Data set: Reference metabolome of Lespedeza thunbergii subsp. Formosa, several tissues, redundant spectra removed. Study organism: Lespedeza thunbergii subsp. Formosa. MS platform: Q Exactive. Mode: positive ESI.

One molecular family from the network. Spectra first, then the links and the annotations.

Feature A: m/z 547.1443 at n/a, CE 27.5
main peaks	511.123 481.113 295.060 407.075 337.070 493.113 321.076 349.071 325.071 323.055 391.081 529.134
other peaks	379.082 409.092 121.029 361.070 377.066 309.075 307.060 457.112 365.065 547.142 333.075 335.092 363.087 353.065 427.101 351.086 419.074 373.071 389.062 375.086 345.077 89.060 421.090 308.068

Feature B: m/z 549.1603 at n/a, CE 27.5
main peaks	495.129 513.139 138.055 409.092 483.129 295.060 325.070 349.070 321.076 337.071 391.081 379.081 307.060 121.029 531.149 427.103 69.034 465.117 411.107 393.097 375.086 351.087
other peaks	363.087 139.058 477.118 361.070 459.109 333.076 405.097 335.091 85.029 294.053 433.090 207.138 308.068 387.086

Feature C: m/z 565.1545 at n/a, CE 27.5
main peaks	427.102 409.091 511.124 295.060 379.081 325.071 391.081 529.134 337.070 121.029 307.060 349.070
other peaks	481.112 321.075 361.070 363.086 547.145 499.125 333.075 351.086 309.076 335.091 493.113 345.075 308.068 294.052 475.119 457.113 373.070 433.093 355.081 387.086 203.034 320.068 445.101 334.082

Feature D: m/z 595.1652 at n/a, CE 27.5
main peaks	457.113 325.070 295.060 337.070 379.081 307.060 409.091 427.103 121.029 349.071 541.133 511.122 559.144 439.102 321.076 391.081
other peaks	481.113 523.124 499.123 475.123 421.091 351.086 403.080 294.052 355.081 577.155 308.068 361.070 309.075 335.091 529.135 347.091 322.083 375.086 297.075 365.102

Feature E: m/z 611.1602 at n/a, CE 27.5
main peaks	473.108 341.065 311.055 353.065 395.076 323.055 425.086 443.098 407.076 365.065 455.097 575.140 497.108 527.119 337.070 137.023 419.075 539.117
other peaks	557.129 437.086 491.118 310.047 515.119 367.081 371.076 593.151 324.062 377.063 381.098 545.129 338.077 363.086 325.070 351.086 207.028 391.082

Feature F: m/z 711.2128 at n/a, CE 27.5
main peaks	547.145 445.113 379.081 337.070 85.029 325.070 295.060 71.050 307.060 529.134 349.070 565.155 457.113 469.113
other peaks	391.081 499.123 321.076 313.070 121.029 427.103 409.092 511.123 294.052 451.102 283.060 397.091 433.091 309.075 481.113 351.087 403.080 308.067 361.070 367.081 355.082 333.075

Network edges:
D = C +CH2O (30.011)
C = B +O (15.994)
C = A +H2O (18.010)
F = C +C6H10O4 (146.058)
E = D +O (15.995)

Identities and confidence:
C: Peaks explained: 511.124 C26H23O11+, 427.102 C22H19O9+, 295.060 C17H11O5+. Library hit: Isoschaftoside; C26H28O14; [M+H]+; O=c1cc(-c2ccc(O)cc2)oc2c(C3OC(CO)C(O)C(O)C3O)c(O)c(C3OCC(O)C(O)C3O)c(O)c12. Alternative with the same formula: Schaftoside (O=c1cc(-c2ccc(O)cc2)oc2c(C3OCC(O)C(O)C3O)c(O)c(C3OC(CO)C(O)C(O)C3O)c(O)c12).
D: C27H30O15, seen as [M+H]+. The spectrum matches Vicenin 2, O=c1cc(-c2ccc(O)cc2)oc2c(C3OC(CO)C(O)C(O)C3O)c(O)c(C3OC(CO)C(O)C(O)C3O)c(O)c12 (MSI level 2). Ambiguous: 5,7-dihydroxy-3-(4-hydroxyphenyl)-6,8-bis[3,4,5-trihydroxy-6-(hydroxymethyl)oxan-2-yl]chromen-4-one (O=c1c(-c2ccc(O)cc2)coc2c(C3OC(CO)C(O)C(O)C3O)c(O)c(C3OC(CO)C(O)C(O)C3O)c(O)c12) fits too.
B: Assigned ions: 513.139 C26H25O11+, 495.129 C26H23O10+. Likely formula C26H28O13 ([M+H]+, ion C26H29O13+). Confidence 0.95.
A: Assigned ions: 511.123 C26H23O11+, 493.113 C26H21O10+, 481.113 C25H21O10+, 337.070 C19H13O6+, 321.076 C19H13O5+, 295.060 C17H11O5+. Ion formula C26H27O13+; adduct and structure open. Class: Flavonoids. Confidence 1.00.
F: Fragments: 547.145 C26H27O13+, 445.113 C22H21O10+, 379.081 C21H15O7+, 337.070 C19H13O6+. Likely formula C32H38O18 ([M+H]+, ion C32H39O18+). Confidence 1.00.
E: Ion formula C27H31O16+; adduct and structure open.
